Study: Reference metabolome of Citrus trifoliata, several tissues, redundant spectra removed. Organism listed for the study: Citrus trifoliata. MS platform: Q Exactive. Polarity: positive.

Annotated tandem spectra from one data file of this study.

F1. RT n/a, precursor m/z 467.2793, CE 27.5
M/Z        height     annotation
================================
67.0551    18.1       C5H7+
81.0705    12.2       C6H9+
85.0655    11.1       C5H9O+
91.0549    22.0       C7H7+
93.0704    100.0      C7H9+
105.0703   21.6       C8H9+
107.0858   11.0       C8H11+
119.0858   30.3       C9H11+
133.1011   12.4       C10H13+
135.1170   19.2       C10H15+
147.0444   9.7        C9H7O2+
161.1326   33.5       C12H17+
175.0392   23.5       C10H7O3+
187.0390   10.8       C11H7O3+
189.0912   12.4       C12H13O2+
201.0908   12.1       C13H13O2+
215.0706   11.1       C13H11O3+
219.1015   20.5       C13H15O3+
241.0860   30.2       C15H13O3+
245.1171   11.9       C15H17O3+
247.0964   18.6       C14H15O4+
259.0966   40.2       C15H15O4+
269.1536   21.7       C18H21O2+
273.1491   14.3       C17H21O3+
287.1644   26.7       C18H23O3+
291.1597   32.8       C17H23O4+
295.1337   10.2       C19H19O3+
305.1744   15.3       C18H25O4+
313.1441   23.4       C19H21O4+
329.1752   11.1       C20H25O4+
331.1537   28.3       C19H23O5+
379.1906   39.8       C24H27O4+ (loss of C5H12O)
421.2733   15.0       C28H37O3+ (loss of CH2O2)
439.2844   46.1       C28H39O4+ (loss of CO)
449.2669   10.5
467.2784   42.9       C29H39O5+ (precursor)
-> Composition C29H39O5+; not identified further. Confidence 0.94.

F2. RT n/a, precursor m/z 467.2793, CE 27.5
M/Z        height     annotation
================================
57.0707    16.7       C4H9+
67.0551    51.6       C5H7+
81.0705    30.4       C6H9+
85.0655    27.4       C5H9O+
91.0549    19.3       C7H7+
93.0704    59.8       C7H9+
95.0860    13.4       C7H11+
105.0704   18.3       C8H9+
109.1014   25.1       C8H13+
119.0857   20.0       C9H11+
147.0440   14.1       C9H7O2+
149.0595   16.4       C9H9O2+
161.1328   26.1       C12H17+
173.0594   14.3       C11H9O2+
175.0391   78.4       C10H7O3+
187.0388   30.9       C11H7O3+
189.0908   16.4       C12H13O2+
201.0908   13.9       C13H13O2+
207.1011   13.8       C12H15O3+
223.0757   18.0       C15H11O2+
229.0862   32.6       C14H13O3+
241.0858   47.4       C15H13O3+
243.1017   34.5       C15H15O3+
247.0965   87.5       C14H15O4+
273.1479   21.6       C17H21O3+
291.1592   34.3       C17H23O4+
295.1328   62.3       C19H19O3+
311.1650   13.8       C20H23O3+
313.1432   44.4       C19H21O4+
329.1744   20.6       C20H25O4+
331.1536   43.5       C19H23O5+
365.2109   15.1       C24H29O3+
379.1899   100.0      C24H27O4+ (loss of C5H12O)
421.2739   14.5       C28H37O3+ (loss of CH2O2)
439.2838   16.1       C28H39O4+ (loss of CO)
449.2678   20.4
-> Best ion formula, uncertain: C29H39O5+. Confidence 0.78.

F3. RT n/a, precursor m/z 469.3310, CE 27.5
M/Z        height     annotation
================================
67.0550    31.7       C5H7+
69.0707    21.8       C5H9+
79.0551    26.9       C6H7+
81.0706    53.6       C6H9+
91.0549    37.2       C7H7+
93.0704    60.6       C7H9+
95.0497    31.9       C6H7O+
95.0860    62.0       C7H11+
105.0703   59.3       C8H9+
107.0857   70.8       C8H11+
109.1016   66.7       C8H13+
117.0702   21.9       C9H9+
119.0859   71.9       C9H11+
121.1013   68.8       C9H13+
123.1170   48.0       C9H15+
131.0854   34.9       C10H11+
133.1011   64.8       C10H13+
135.1171   26.3       C10H15+
143.0856   21.9       C11H11+
145.1012   57.0       C11H13+
147.1170   44.8       C11H15+
157.1013   28.9       C12H13+
159.1168   55.8       C12H15+
161.1321   27.7       C12H17+
171.1169   29.9       C13H15+
173.1322   33.5       C13H17+
175.1487   23.3       C13H19+
185.1323   28.7       C14H17+
187.1478   28.5       C14H19+
199.1484   32.4       C15H19+
201.1636   44.4       C15H21+
233.0447   24.0
295.2431   23.2       C22H31+
433.3111   39.7       C30H41O2+ (loss of 2 H2O)
451.3203   73.0       C30H43O3+ (loss of H2O)
469.3311   100.0      C30H45O4+ (precursor)
-> C30H45O4+; most likely C30H44O4 as [M+H]+. No structure assigned. Class: Prenol lipids. Confidence 0.78.
Ranked candidates for C30H44O4 [M+H]+: 8% CC1(C(=O)O)CCC2(C)CCC3(C)C(=C2C1)CC(=O)C1C2(C)CCC(=O)C(C)(C)C2CCC13C | 3% CC1(C)CCC23CCC4(C)C(CCC5C6(C)CC(=O)C(=O)C(C)(C)C6CCC54C)C2C1OC3=O | 89% other

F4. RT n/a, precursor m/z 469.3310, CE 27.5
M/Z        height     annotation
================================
55.0550    6.7        C4H7+
67.0551    10.7       C5H7+
79.0549    18.2       C6H7+
81.0705    73.8       C6H9+
91.0549    13.8       C7H7+
93.0703    17.1       C7H9+
95.0861    18.7       C7H11+
105.0703   20.7       C8H9+
107.0860   22.3       C8H11+
109.0652   36.2       C7H9O+
109.1017   13.1       C8H13+
119.0858   26.6       C9H11+
121.1012   14.4       C9H13+
123.1172   11.3       C9H15+
131.0857   12.3       C10H11+
133.1010   15.4       C10H13+
135.0806   11.0       C9H11O+
135.1171   7.7        C10H15+
143.0860   9.2        C11H11+
145.1011   18.3       C11H13+
147.1169   13.3       C11H15+
157.1012   13.2       C12H13+
159.1170   16.2       C12H15+
161.1325   9.2        C12H17+
163.1120   7.1        C11H15O+
171.1171   10.6       C13H15+
173.1329   10.0       C13H17+
183.1170   7.4        C14H15+
185.1330   8.5        C14H17+
197.1326   7.2        C15H17+
289.2168   7.7        C19H29O2+
379.2630   28.2       C26H35O2+ (loss of C4H10O2)
397.2737   100.0      C26H37O3+ (loss of C4H8O)
433.3099   9.0        C30H41O2+ (loss of 2 H2O)
451.3205   17.7       C30H43O3+ (loss of H2O)
469.3314   22.8       C30H45O4+ (precursor)
-> Composition C30H45O4+; not identified further. Confidence 1.00.

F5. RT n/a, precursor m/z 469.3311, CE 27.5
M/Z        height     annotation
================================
67.0551    38.5       C5H7+
69.0706    23.0       C5H9+
79.0549    28.3       C6H7+
81.0705    68.9       C6H9+
91.0548    46.1       C7H7+
93.0704    62.9       C7H9+
95.0496    48.2       C6H7O+
95.0861    78.4       C7H11+
105.0702   73.4       C8H9+
107.0859   74.1       C8H11+
109.1014   58.0       C8H13+
117.0701   22.6       C9H9+
119.0860   76.8       C9H11+
121.1014   71.6       C9H13+
123.1171   71.1       C9H15+
131.0854   37.4       C10H11+
133.1013   74.3       C10H13+
135.1167   42.1       C10H15+
143.0860   30.7       C11H11+
145.1012   68.3       C11H13+
147.1168   45.9       C11H15+
149.1327   21.8       C11H17+
157.1014   31.3       C12H13+
159.1167   56.2       C12H15+
161.1328   24.5       C12H17+
173.1324   41.3       C13H17+
175.1483   27.5       C13H19+
183.1170   25.8       C14H15+
185.1324   35.2       C14H17+
187.1476   31.4       C14H19+
189.1640   22.4       C14H21+
199.1488   31.6       C15H19+
201.1634   32.0       C15H21+
433.3086   41.1
451.3210   85.9       C30H43O3+ (loss of H2O)
469.3307   100.0      C30H45O4+ (precursor)
-> C30H45O4+; most likely C30H44O4 as [M+H]+. No structure assigned. Class: Prenol lipids. Confidence 0.78.
Ranked candidates for C30H44O4 [M+H]+: 8% CC1(C(=O)O)CCC2(C)CCC3(C)C(=C2C1)CC(=O)C1C2(C)CCC(=O)C(C)(C)C2CCC13C | 3% CC1(C)CCC23CCC4(C)C(CCC5C6(C)CC(=O)C(=O)C(C)(C)C6CCC54C)C2C1OC3=O | 89% other

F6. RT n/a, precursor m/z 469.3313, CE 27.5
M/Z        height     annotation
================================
67.0551    24.6       C5H7+
69.0707    18.9       C5H9+
79.0550    29.1       C6H7+
81.0706    56.3       C6H9+
91.0548    31.3       C7H7+
93.0704    48.2       C7H9+
95.0497    23.0       C6H7O+
95.0861    63.3       C7H11+
105.0704   56.6       C8H9+
107.0860   56.8       C8H11+
109.1016   45.2       C8H13+
117.0701   20.7       C9H9+
119.0857   59.8       C9H11+
121.1014   54.4       C9H13+
123.1172   62.3       C9H15+
131.0858   36.8       C10H11+
133.1013   53.5       C10H13+
135.1168   29.3       C10H15+
143.0856   17.7       C11H11+
145.1012   58.3       C11H13+
147.1169   35.1       C11H15+
157.1011   27.8       C12H13+
159.1170   37.7       C12H15+
161.1324   19.5       C12H17+
171.1171   31.4       C13H15+
173.1324   30.3       C13H17+
175.1487   18.7       C13H19+
183.1169   17.6       C14H15+
185.1326   26.7       C14H17+
187.1479   25.2       C14H19+
197.1321   20.8       C15H17+
199.1485   23.1       C15H19+
201.1640   33.9       C15H21+
433.3105   28.4       C30H41O2+ (loss of 2 H2O)
451.3214   66.3       C30H43O3+ (loss of H2O)
469.3322   100.0      C30H45O4+ (precursor)
-> C30H45O4+; most likely C30H44O4 as [M+H]+. No structure assigned. Class: Prenol lipids. Confidence 0.82.

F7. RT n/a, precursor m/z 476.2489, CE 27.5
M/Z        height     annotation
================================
55.0551    3.7
67.0549    4.1        C5H7+
69.0343    4.3        C4H5O+
71.0499    4.2        C4H7O+
79.0550    3.4
81.0341    5.0        C5H5O+
81.0706    8.6        C6H9+
85.0290    10.0       C4H5O2+
87.0082    4.9        C3H3O3+
91.0545    5.2        C7H7+
93.0704    10.4       C7H9+
95.0497    2.8
95.0861    9.5        C7H11+
97.0290    4.5        C5H5O2+
97.0652    2.8
99.0445    2.6
105.0187   5.6        C3H5O4+
105.0704   10.3       C8H9+
107.0860   18.9       C8H11+
109.0291   4.7        C6H5O2+
109.1013   4.5        C8H13+
119.0858   25.8       C9H11+
121.1012   2.7
123.0806   2.6
123.1173   5.4        C9H15+
127.0390   9.1        C6H7O3+
133.1013   75.8       C10H13+
135.1169   53.5       C10H15+
145.0495   4.1        C6H9O4+
147.1166   3.3
159.0292   2.9
175.1482   100.0      C13H19+
176.1518   2.9
193.1588   85.8       C13H21O+
211.1694   19.9       C13H23O2+
255.1384   3.3
-> C22H38NO10+; most likely C22H34O10 as [M+NH4]+. No structure assigned. Class: Prenol lipids. Confidence 0.96.

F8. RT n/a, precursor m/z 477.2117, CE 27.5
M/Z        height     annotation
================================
55.0187    9.8        C3H3O+
55.0551    14.7       C4H7+
67.0550    15.9       C5H7+
79.0549    14.7       C6H7+
81.0342    10.7       C5H5O+
81.0706    15.6       C6H9+
91.0547    12.9       C7H7+
93.0704    12.3       C7H9+
95.0861    9.4        C7H11+
97.1017    8.9        C7H13+
105.0703   10.2       C8H9+
107.0859   9.3        C8H11+
119.0857   7.9        C9H11+
125.0964   7.2        C8H13O+
131.0858   8.2        C10H11+
143.0854   7.2        C11H11+
171.0806   8.5        C12H11O+
185.0962   8.1        C13H13O+
189.0909   13.4       C12H13O2+
201.0910   59.4       C13H13O2+
203.1066   6.9        C13H15O2+
213.0912   16.3       C14H13O2+
215.1065   8.3        C14H15O2+
231.1015   8.2        C14H15O3+
240.1147   10.9       C16H16O2+•
243.1016   37.9       C15H15O3+
245.1171   7.5        C15H17O3+
255.1380   100.0      C17H19O2+
273.1484   41.6       C17H21O3+
297.1486   39.7       C19H21O3+
315.1590   21.6       C19H23O4+
367.2261   8.3
385.2364   15.2
459.2006   17.6       C25H31O8+ (loss of H2O)
459.2736   14.6
477.2117   73.6       C25H33O9+ (precursor)
-> Composition C25H33O9+; not identified further. Confidence 0.99.

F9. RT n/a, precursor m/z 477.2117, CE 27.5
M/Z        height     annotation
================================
55.0187    9.8        C3H3O+
55.0551    14.7       C4H7+
67.0550    15.9       C5H7+
79.0549    14.7       C6H7+
81.0342    10.7       C5H5O+
81.0706    15.6       C6H9+
91.0547    12.9       C7H7+
93.0704    12.3       C7H9+
95.0861    9.4        C7H11+
97.1017    8.9        C7H13+
105.0703   10.2       C8H9+
107.0859   9.3        C8H11+
119.0857   7.9        C9H11+
125.0964   7.2        C8H13O+
131.0858   8.2        C10H11+
143.0854   7.2        C11H11+
171.0806   8.5        C12H11O+
185.0962   8.1        C13H13O+
189.0909   13.4       C12H13O2+
201.0910   59.4       C13H13O2+
203.1066   6.9        C13H15O2+
213.0912   16.3       C14H13O2+
215.1065   8.3        C14H15O2+
231.1015   8.2        C14H15O3+
240.1147   10.9       C16H16O2+•
243.1016   37.9       C15H15O3+
245.1171   7.5        C15H17O3+
255.1380   100.0      C17H19O2+
273.1484   41.6       C17H21O3+
297.1486   39.7       C19H21O3+
315.1590   21.6       C19H23O4+
367.2261   8.3
385.2364   15.2
459.2006   17.6       C25H31O8+ (loss of H2O)
459.2736   14.6
477.2117   73.6       C25H33O9+ (precursor)
-> Composition C25H33O9+; not identified further. Confidence 0.99.

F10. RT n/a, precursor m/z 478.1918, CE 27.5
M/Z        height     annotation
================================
53.0394    4.6        C4H5+
55.0186    4.5        C3H3O+
57.0342    3.3
69.0343    14.8       C4H5O+
70.0659    11.5
71.0497    3.6
73.0290    3.5
81.0343    14.0       C5H5O+
84.0814    3.3
85.0291    39.3       C4H5O2+
87.0084    13.5       C3H3O3+
91.0547    4.8        C7H7+
95.0496    4.9        C6H7O+
97.0292    13.0       C5H5O2+
99.0446    7.4        C5H7O2+
103.0546   3.3
105.0188   10.3       C3H5O4+
107.0497   24.8       C7H7O+
108.0448   4.8
109.0287   14.2       C6H5O2+
121.0285   3.3
127.0392   23.7       C6H7O3+
135.0803   6.4        C9H11O+
145.0499   9.9        C6H9O4+
154.0495   3.1
159.0290   8.4        C6H7O5+
163.0755   25.5       C10H11O2+
167.0705   63.7       C9H11O3+
181.0862   5.0        C10H13O3+
195.1020   24.7       C11H15O3+
213.1122   100.0      C11H17O4+
231.0497   3.6
237.1125   3.9
303.1225   5.2        C17H19O5+
317.0649   16.7
321.1329   7.7        C17H21O6+
-> C20H32NO12+; most likely C20H28O12 as [M+NH4]+. No structure assigned. Confidence 0.98.
Ranked candidates for C20H28O12 [M+NH4]+: 13% COc1cc(CCCO)cc(OC)c1OC1OC(COC(=O)CC(=O)O)C(O)C(O)C1O (in silico) | 87% other

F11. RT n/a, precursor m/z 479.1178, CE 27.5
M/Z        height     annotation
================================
61.0293    2.3        C2H5O2+
69.0343    4.0        C4H5O+
85.0290    11.1       C4H5O2+
97.0289    3.7        C5H5O2+
127.0391   2.1        C6H7O3+
153.0183   8.0        C7H5O4+
229.0493   3.7        C13H9O4+
257.0449   2.8        C14H9O5+
274.0473   4.2
285.0389   4.3        C15H9O6+
302.0421   14.3       C15H10O7+•
317.0655   100.0      C16H13O7+
318.0693   2.0
-> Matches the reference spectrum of Isorhamnetin-3-O-glucoside. Formula C22H22O12, ion [M+H]+, structure COc1cc(-c2oc3cc(O)cc(O)c3c(=O)c2OC2OC(CO)C(O)C(O)C2O)ccc1O. No standard was run, so an isomer is possible. Belongs to Flavonoids.

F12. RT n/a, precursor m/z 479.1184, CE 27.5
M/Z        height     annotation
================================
69.0343    3.8        C4H5O+
81.0342    2.5        C5H5O+
85.0290    11.4       C4H5O2+
97.0289    3.9        C5H5O2+
127.0391   2.4        C6H7O3+
153.0182   8.7        C7H5O4+
179.0339   2.8
229.0495   3.9        C13H9O4+
246.0522   2.0
257.0443   2.8        C14H9O5+
274.0470   4.5
285.0393   4.7        C15H9O6+
302.0420   14.3       C15H10O7+•
317.0654   100.0      C16H13O7+
318.0691   3.0
-> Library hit: Isorhamnetin-3-O-glucoside; C22H22O12; [M+H]+; COc1cc(-c2oc3cc(O)cc(O)c3c(=O)c2OC2OC(CO)C(O)C(O)C2O)ccc1O. Regioisomers cannot be ruled out by MS2. Class: Flavonoids.
